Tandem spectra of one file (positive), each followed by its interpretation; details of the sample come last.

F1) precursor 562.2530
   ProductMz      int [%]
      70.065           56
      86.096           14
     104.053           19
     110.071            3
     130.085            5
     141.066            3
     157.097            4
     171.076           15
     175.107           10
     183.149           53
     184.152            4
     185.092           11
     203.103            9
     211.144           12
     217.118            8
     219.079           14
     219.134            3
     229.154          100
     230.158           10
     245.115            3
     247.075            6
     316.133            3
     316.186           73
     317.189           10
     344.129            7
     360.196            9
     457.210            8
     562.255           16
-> Likely formula C23H39N5O9S ([M+H]+, ion C23H40N5O9S+). Estimated probability 0.92. It comes off at 212 s.
Fragment ions: m/z 70.065 C4H8N+ | m/z 86.096 C5H12N+ | m/z 104.053 C4H10NS+ | m/z 130.085 C6H12NO2+ | m/z 171.076 C7H11N2O3+ | m/z 175.107 C7H15N2O3+ | m/z 183.149 C10H19N2O+ | m/z 185.092 C8H13N2O3+ | m/z 203.103 C8H15N2O4+ | m/z 211.144 C11H19N2O2+ | m/z 217.118 C9H17N2O4+ | m/z 229.154 C11H21N2O3+ | m/z 316.186 C14H26N3O5+ | m/z 457.210 C20H33N4O6S+ | m/z 562.255 C23H40N5O9S+ precursor

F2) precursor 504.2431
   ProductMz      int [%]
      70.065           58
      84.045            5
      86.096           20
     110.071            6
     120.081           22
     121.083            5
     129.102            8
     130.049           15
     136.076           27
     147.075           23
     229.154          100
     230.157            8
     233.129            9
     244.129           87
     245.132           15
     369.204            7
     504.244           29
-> Likely formula C24H33N5O7 ([M+H]+, ion C24H34N5O7+). Likely class: Polypeptides. Estimated probability 0.93. It comes off at 219 s.
Fragment ions: m/z 70.065 C4H8N+ | m/z 84.045 C4H6NO+ | m/z 86.096 C5H12N+ | m/z 110.071 C5H8N3+ | m/z 120.081 C8H10N+ | m/z 129.102 C6H13N2O+ | m/z 130.049 C5H8NO3+ | m/z 136.076 C8H10NO+ | m/z 147.075 C5H11N2O3+ | m/z 229.154 C11H21N2O3+ | m/z 233.129 C13H17N2O2+ | m/z 244.129 C10H18N3O4+ | m/z 504.244 C24H34N5O7+ precursor
Chance of each structure for C24H33N5O7 [M+H]+: NC(=O)CCC(NC(=O)C1CCCN1C(=O)C(Cc1ccc(O)cc1)NC(=O)C1CCCN1)C(=O)O (in silico): 0.16 | NC(=O)CCC(NC(=O)C1CCCN1C(=O)C1CCCN1C(=O)C(N)Cc1ccc(O)cc1)C(=O)O (in silico): 0.04 | not listed: 0.80

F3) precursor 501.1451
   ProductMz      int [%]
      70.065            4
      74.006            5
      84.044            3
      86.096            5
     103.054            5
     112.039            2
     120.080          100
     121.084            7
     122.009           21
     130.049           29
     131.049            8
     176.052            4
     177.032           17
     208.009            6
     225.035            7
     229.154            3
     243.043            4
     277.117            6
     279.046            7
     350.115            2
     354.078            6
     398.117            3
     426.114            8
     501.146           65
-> Likely formula C20H28N4O7S2 ([M+H]+, ion C20H29N4O7S2+). Likely class: Polypeptides. Estimated probability 0.94. It comes off at 231 s.
Fragment ions: m/z 70.065 C4H8N+ | m/z 74.006 C2H4NS+ | m/z 86.096 C5H12N+ | m/z 103.054 C8H7+ | m/z 120.080 C8H10N+ | m/z 130.049 C5H8NO3+ | m/z 131.049 C9H7O+ | m/z 176.052 C10H10NS+ | m/z 177.032 C5H9N2O3S+ | m/z 208.009 C6H10NO3S2+ | m/z 277.117 C14H17N2O4+ | m/z 426.114 C18H24N3O5S2+ (C2H5NO2 lost) | m/z 501.146 C20H29N4O7S2+ precursor
Chance of each structure for C20H28N4O7S2 [M+H]+: CSSCC(NC(=O)CCC(NC(=O)C(N)Cc1ccccc1)C(=O)O)C(=O)NCC(=O)O (in silico): 0.13 | not listed: 0.87

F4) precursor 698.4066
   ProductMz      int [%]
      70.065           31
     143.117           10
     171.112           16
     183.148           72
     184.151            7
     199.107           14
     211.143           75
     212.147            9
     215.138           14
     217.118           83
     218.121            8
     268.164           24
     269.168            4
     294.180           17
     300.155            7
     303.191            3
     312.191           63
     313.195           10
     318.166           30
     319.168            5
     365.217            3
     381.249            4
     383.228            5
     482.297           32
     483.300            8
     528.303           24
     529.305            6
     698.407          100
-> Likely formula C32H55N7O10 ([M+H]+, ion C32H56N7O10+). Estimated probability 0.98. It comes off at 233 s.
Fragment ions: m/z 70.065 C4H8N+ | m/z 143.117 C7H15N2O+ | m/z 171.112 C8H15N2O2+ | m/z 183.148 C10H19N2O+ | m/z 199.107 C9H15N2O3+ | m/z 211.143 C11H19N2O2+ | m/z 215.138 C10H19N2O3+ | m/z 217.118 C9H17N2O4+ | m/z 268.164 C13H22N3O3+ | m/z 294.180 C15H24N3O3+ | m/z 528.303 C24H42N5O8+ | m/z 698.407 C32H56N7O10+ precursor

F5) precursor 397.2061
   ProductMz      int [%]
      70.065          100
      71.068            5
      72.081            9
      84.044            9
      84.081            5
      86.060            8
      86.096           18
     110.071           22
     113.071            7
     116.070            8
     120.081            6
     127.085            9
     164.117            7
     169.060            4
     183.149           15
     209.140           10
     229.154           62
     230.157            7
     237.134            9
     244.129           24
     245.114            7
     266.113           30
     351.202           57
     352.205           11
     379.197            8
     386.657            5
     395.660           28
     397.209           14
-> Likely formula C18H28N4O6 ([M+H]+, ion C18H29N4O6+). Estimated probability 0.98. It comes off at 239 s.
Fragment ions: m/z 70.065 C4H8N+ | m/z 72.081 C4H10N+ | m/z 84.044 C4H6NO+ | m/z 84.081 C5H10N+ | m/z 86.060 C4H8NO+ | m/z 86.096 C5H12N+ | m/z 110.071 C5H8N3+ | m/z 113.071 C5H9N2O+ | m/z 116.070 C5H10NO2+ | m/z 120.081 C8H10N+ | m/z 127.085 C6H11N2O+ | m/z 169.060 C7H9N2O3+ | m/z 183.149 C10H19N2O+ | m/z 209.140 C10H17N4O+ | m/z 229.154 C11H21N2O3+ | m/z 244.129 C10H18N3O4+ | m/z 245.114 C10H17N2O5+ | m/z 266.113 C12H16N3O4+ | m/z 351.202 C17H27N4O4+ (CH2O2 lost) | m/z 379.197 C18H27N4O5+ (H2O lost) | m/z 397.209 C18H29N4O6+ precursor
Chance of each structure for C18H28N4O6 [M+H]+: CCC(C)C(NC(=O)C1CCCN1C(=O)CNC(=O)C1CCC(=O)N1)C(=O)O (in silico): 0.15 | CC(C)CC(NC(=O)C1CCCN1C(=O)CNC(=O)C1CCC(=O)N1)C(=O)O (in silico): 0.03 | not listed: 0.82

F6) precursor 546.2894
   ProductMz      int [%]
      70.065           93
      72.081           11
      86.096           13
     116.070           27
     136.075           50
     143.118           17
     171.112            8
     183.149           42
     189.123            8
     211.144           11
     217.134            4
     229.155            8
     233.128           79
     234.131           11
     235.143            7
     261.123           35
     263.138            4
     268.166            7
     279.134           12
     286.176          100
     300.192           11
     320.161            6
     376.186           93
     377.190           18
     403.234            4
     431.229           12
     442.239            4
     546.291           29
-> Likely formula C27H39N5O7 ([M+H]+, ion C27H40N5O7+). Likely class: Polypeptides. Estimated probability 1.00. It comes off at 243 s.
Fragment ions: m/z 70.065 C4H8N+ | m/z 72.081 C4H10N+ | m/z 86.096 C5H12N+ | m/z 116.070 C5H10NO2+ | m/z 136.075 C8H10NO+ | m/z 143.118 C7H15N2O+ | m/z 171.112 C8H15N2O2+ | m/z 183.149 C10H19N2O+ | m/z 189.123 C8H17N2O3+ | m/z 211.144 C11H19N2O2+ | m/z 229.155 C11H21N2O3+ | m/z 233.128 C13H17N2O2+ | m/z 235.143 C13H19N2O2+ | m/z 261.123 C14H17N2O3+ | m/z 268.166 C13H22N3O3+ | m/z 279.134 C14H19N2O4+ | m/z 286.176 C13H24N3O4+ | m/z 300.192 C14H26N3O4+ | m/z 320.161 C16H22N3O4+ | m/z 376.186 C19H26N3O5+ | m/z 431.229 C22H31N4O5+ | m/z 546.291 C27H40N5O7+ precursor

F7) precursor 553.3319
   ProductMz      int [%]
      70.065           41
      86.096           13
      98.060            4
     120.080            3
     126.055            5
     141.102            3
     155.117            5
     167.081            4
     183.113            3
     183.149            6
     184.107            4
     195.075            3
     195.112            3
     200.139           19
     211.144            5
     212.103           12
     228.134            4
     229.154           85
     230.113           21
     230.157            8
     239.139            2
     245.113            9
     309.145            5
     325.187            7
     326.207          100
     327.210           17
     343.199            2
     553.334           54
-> Likely formula C26H44N6O7 ([M+H]+, ion C26H45N6O7+). Likely class: Polypeptides. Estimated probability 0.99. It comes off at 267 s.
Fragment ions: m/z 70.065 C4H8N+ | m/z 86.096 C5H12N+ | m/z 126.055 C6H8NO2+ | m/z 155.117 C8H15N2O+ | m/z 167.081 C8H11N2O2+ | m/z 183.149 C10H19N2O+ | m/z 184.107 C8H14N3O2+ | m/z 200.139 C9H18N3O2+ | m/z 211.144 C11H19N2O2+ | m/z 212.103 C9H14N3O3+ | m/z 228.134 C10H18N3O3+ | m/z 229.154 C11H21N2O3+ | m/z 230.113 C9H16N3O4+ | m/z 309.145 C15H21N2O5+ | m/z 325.187 C15H25N4O4+ | m/z 326.207 C16H28N3O4+ | m/z 553.334 C26H45N6O7+ precursor

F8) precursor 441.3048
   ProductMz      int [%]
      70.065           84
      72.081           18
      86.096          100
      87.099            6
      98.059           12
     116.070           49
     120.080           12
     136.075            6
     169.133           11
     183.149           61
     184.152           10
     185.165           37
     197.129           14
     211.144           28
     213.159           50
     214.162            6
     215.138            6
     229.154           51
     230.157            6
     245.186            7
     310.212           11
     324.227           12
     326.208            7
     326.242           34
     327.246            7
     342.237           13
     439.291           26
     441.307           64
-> Likely formula C22H40N4O5 ([M+H]+, ion C22H41N4O5+). Likely class: Polypeptides. Estimated probability 0.95. It comes off at 311 s.
Fragment ions: m/z 70.065 C4H8N+ | m/z 72.081 C4H10N+ | m/z 86.096 C5H12N+ | m/z 98.059 C5H8NO+ | m/z 116.070 C5H10NO2+ | m/z 120.080 C8H10N+ | m/z 136.075 C8H10NO+ | m/z 169.133 C9H17N2O+ | m/z 183.149 C10H19N2O+ | m/z 185.165 C10H21N2O+ | m/z 197.129 C10H17N2O2+ | m/z 211.144 C11H19N2O2+ | m/z 213.159 C11H21N2O2+ | m/z 215.138 C10H19N2O3+ | m/z 229.154 C11H21N2O3+ | m/z 245.186 C12H25N2O3+ | m/z 310.212 C16H28N3O3+ | m/z 324.227 C17H30N3O3+ | m/z 326.242 C17H32N3O3+ | m/z 342.237 C17H32N3O4+ (C5H9NO lost) | m/z 441.307 C22H41N4O5+ precursor

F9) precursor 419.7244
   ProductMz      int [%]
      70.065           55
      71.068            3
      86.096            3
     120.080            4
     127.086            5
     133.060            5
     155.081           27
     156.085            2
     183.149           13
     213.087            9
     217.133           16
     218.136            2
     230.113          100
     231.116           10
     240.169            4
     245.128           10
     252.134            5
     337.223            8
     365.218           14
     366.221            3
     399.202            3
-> Not annotated. It comes off at 313 s.

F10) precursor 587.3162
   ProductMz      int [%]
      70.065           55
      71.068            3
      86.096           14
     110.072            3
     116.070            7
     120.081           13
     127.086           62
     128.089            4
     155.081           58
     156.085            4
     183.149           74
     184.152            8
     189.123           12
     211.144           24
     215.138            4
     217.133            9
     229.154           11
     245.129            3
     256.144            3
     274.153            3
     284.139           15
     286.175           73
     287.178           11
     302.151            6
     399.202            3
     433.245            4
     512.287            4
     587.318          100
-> Likely formula C29H42N6O7 ([M+H]+, ion C29H43N6O7+). Estimated probability 0.98. It comes off at 321 s.
Fragment ions: m/z 70.065 C4H8N+ | m/z 86.096 C5H12N+ | m/z 110.072 C5H8N3+ | m/z 116.070 C5H10NO2+ | m/z 120.081 C8H10N+ | m/z 127.086 C6H11N2O+ | m/z 155.081 C7H11N2O2+ | m/z 183.149 C10H19N2O+ | m/z 189.123 C8H17N2O3+ | m/z 211.144 C11H19N2O2+ | m/z 217.133 C13H17N2O+ | m/z 229.154 C11H21N2O3+ | m/z 245.129 C14H17N2O2+ | m/z 284.139 C16H18N3O2+ | m/z 286.175 C13H24N3O4+ | m/z 433.245 C22H33N4O5+ | m/z 512.287 C27H38N5O5+ (C2H5NO2 lost) | m/z 587.318 C29H43N6O7+ precursor
Chance of each structure for C29H42N6O7 [M+H]+: CC(C)CC(NC(=O)C1CCCN1C(=O)C(Cc1ccccc1)NC(=O)C1CCCN1C(=O)CN)C(=O)NCC(=O)O (in silico): 0.18 | not listed: 0.82

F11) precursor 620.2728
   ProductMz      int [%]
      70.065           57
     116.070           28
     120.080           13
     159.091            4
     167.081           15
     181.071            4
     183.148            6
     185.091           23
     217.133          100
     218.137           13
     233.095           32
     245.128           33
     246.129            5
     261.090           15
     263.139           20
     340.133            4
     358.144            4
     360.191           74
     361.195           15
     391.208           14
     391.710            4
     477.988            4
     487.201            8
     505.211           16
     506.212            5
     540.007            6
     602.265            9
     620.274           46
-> Likely formula C29H41N5O8S ([M+H]+, ion C29H42N5O8S+). Likely class: Polypeptides. Estimated probability 0.99. It comes off at 323 s.
Fragment ions: m/z 70.065 C4H8N+ | m/z 116.070 C5H10NO2+ | m/z 120.080 C8H10N+ | m/z 167.081 C8H11N2O2+ | m/z 183.148 C10H19N2O+ | m/z 185.091 C8H13N2O3+ | m/z 217.133 C13H17N2O+ | m/z 245.128 C14H17N2O2+ | m/z 263.139 C14H19N2O3+ | m/z 487.201 C24H31N4O5S+ | m/z 505.211 C24H33N4O6S+ | m/z 602.265 C29H40N5O7S+ (H2O lost) | m/z 620.274 C29H42N5O8S+ precursor
Chance of each structure for C29H41N5O8S [M+H]+: CSCCC(NC(=O)C(N)CCC(=O)O)C(=O)N1CCCC1C(=O)NC(Cc1ccccc1)C(=O)N1CCCC1C(=O)O (in silico): 0.22 | not listed: 0.78

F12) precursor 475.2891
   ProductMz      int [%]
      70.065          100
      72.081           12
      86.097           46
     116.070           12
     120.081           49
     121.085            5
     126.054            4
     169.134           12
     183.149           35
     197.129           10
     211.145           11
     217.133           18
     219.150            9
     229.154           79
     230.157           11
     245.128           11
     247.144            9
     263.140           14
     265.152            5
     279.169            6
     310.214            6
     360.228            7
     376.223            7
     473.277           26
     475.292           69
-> Likely formula C25H38N4O5 ([M+H]+, ion C25H39N4O5+). Likely class: Polypeptides. Estimated probability 1.00. It comes off at 331 s.
Fragment ions: m/z 70.065 C4H8N+ | m/z 72.081 C4H10N+ | m/z 86.097 C5H12N+ | m/z 116.070 C5H10NO2+ | m/z 120.081 C8H10N+ | m/z 169.134 C9H17N2O+ | m/z 183.149 C10H19N2O+ | m/z 197.129 C10H17N2O2+ | m/z 217.133 C13H17N2O+ | m/z 219.150 C13H19N2O+ | m/z 229.154 C11H21N2O3+ | m/z 245.128 C14H17N2O2+ | m/z 247.144 C14H19N2O2+ | m/z 263.140 C14H19N2O3+ | m/z 279.169 C15H23N2O3+ | m/z 360.228 C20H30N3O3+ | m/z 376.223 C20H30N3O4+ (C5H9NO lost) | m/z 475.292 C25H39N4O5+ precursor
Chance of each structure for C25H38N4O5 [M+H]+: CCC(C)C(NC(=O)C1CCCN1C(=O)C(Cc1ccccc1)NC(=O)C(N)C(C)C)C(=O)O (in silico): 0.13 | CC(C)CC(NC(=O)C1CCCN1C(=O)C(Cc1ccccc1)NC(=O)C(N)C(C)C)C(=O)O (in silico): 0.05 | not listed: 0.82

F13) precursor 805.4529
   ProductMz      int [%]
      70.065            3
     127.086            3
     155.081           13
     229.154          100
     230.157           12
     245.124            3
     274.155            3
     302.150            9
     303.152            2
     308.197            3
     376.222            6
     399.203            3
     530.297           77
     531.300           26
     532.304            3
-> No annotation. It comes off at 340 s.

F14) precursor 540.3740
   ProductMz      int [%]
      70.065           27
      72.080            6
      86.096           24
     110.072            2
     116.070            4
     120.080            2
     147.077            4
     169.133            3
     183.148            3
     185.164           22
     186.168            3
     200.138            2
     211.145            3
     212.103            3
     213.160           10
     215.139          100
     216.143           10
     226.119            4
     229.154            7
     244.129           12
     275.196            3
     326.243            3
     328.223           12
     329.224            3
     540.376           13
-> Likely formula C27H49N5O6 ([M+H]+, ion C27H50N5O6+). Likely class: Polypeptides. Estimated probability 0.99. It comes off at 358 s.
Fragment ions: m/z 70.065 C4H8N+ | m/z 72.080 C4H10N+ | m/z 86.096 C5H12N+ | m/z 116.070 C5H10NO2+ | m/z 185.164 C10H21N2O+ | m/z 213.160 C11H21N2O2+ | m/z 215.139 C10H19N2O3+ | m/z 226.119 C10H16N3O3+ | m/z 229.154 C11H21N2O3+ | m/z 244.129 C10H18N3O4+ | m/z 328.223 C16H30N3O4+ | m/z 540.376 C27H50N5O6+ precursor

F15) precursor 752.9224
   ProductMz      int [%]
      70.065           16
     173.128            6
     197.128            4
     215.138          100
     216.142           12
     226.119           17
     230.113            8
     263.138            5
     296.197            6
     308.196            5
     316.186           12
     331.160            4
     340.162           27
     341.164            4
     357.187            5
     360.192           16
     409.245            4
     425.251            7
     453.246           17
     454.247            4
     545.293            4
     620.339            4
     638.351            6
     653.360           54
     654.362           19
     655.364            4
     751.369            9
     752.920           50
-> No annotation. It comes off at 370 s.

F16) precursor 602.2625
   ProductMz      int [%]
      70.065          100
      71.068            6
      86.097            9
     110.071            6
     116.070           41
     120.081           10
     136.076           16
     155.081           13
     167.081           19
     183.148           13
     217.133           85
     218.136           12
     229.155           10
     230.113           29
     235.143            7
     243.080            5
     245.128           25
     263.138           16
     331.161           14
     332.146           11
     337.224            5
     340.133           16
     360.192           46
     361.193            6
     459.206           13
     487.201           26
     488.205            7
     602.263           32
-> Likely formula C29H39N5O7S ([M+H]+, ion C29H40N5O7S+). Estimated probability 0.97. It comes off at 378 s.
Fragment ions: m/z 70.065 C4H8N+ | m/z 86.097 C5H12N+ | m/z 110.071 C5H8N3+ | m/z 116.070 C5H10NO2+ | m/z 120.081 C8H10N+ | m/z 136.076 C8H10NO+ | m/z 155.081 C7H11N2O2+ | m/z 167.081 C8H11N2O2+ | m/z 183.148 C10H19N2O+ | m/z 217.133 C13H17N2O+ | m/z 229.155 C11H21N2O3+ | m/z 230.113 C9H16N3O4+ | m/z 235.143 C13H19N2O2+ | m/z 245.128 C14H17N2O2+ | m/z 263.138 C14H19N2O3+ | m/z 331.161 C13H23N4O6+ | m/z 337.224 C17H29N4O3+ | m/z 340.133 C15H22N3O4S+ | m/z 459.206 C23H31N4O4S+ | m/z 487.201 C24H31N4O5S+ | m/z 602.263 C29H40N5O7S+ precursor
Chance of each structure for C29H39N5O7S [M+H]+: CSCCC(NC(=O)C1CCC(=O)N1)C(=O)N1CCCC1C(=O)NC(Cc1ccccc1)C(=O)N1CCCC1C(=O)O (in silico): 0.17 | not listed: 0.83

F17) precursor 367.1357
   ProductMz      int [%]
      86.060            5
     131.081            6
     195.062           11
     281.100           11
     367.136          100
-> The ion is C16H24NaO8+. Estimated probability 0.97. It comes off at 458 s.
Fragment ions: m/z 195.062 C8H12NaO4+ | m/z 367.136 C16H24NaO8+ precursor

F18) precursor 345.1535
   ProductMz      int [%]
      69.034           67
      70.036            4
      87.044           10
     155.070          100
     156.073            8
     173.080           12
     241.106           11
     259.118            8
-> The ion is C16H25O8+. Estimated probability 0.97. It comes off at 477 s.
Fragment ions: m/z 69.034 C4H5O+ | m/z 87.044 C4H7O2+ | m/z 155.070 C8H11O3+ | m/z 173.080 C8H13O4+ | m/z 241.106 C12H17O5+ | m/z 259.118 C12H19O6+ (C4H6O2 lost)

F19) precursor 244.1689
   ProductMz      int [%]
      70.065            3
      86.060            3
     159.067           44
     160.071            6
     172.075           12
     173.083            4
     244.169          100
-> C16H21NO, seen as [M+H]+; assigned to HHQ, CCCCCCCc1cc(=O)c2ccccc2[nH]1. Likely class: Quinolines and derivatives. Estimated probability 0.99. It comes off at 527 s.
Fragment ions: m/z 70.065 C4H8N+ | m/z 86.060 C4H8NO+ | m/z 159.067 C10H9NO+• | m/z 172.075 C11H10NO+ from *CCc1cc(=O)c2ccccc2[nH]1 | m/z 244.169 C16H22NO+ precursor
Chance of each structure for C16H21NO [M+H]+: HHQ, CCCCCCCc1cc(=O)c2ccccc2[nH]1: 0.99 | not listed: 0.01

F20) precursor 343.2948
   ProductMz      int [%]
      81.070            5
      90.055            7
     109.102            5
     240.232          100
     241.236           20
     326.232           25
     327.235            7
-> The ion is C19H39N2O3+. Likely class: Carboxylic acids and derivatives. Estimated probability 1.00. It comes off at 542 s.
Fragment ions: m/z 81.070 C6H9+ | m/z 90.055 C3H8NO2+ | m/z 109.102 C8H13+ | m/z 240.232 C15H30NO+

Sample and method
Source: Burkholderia cenocepacia
Instrument: impact II
This injection: method: positive mode, impact II; extract: C18 SPE; medium: M9 minimal medium; strain: J2315
Dataset: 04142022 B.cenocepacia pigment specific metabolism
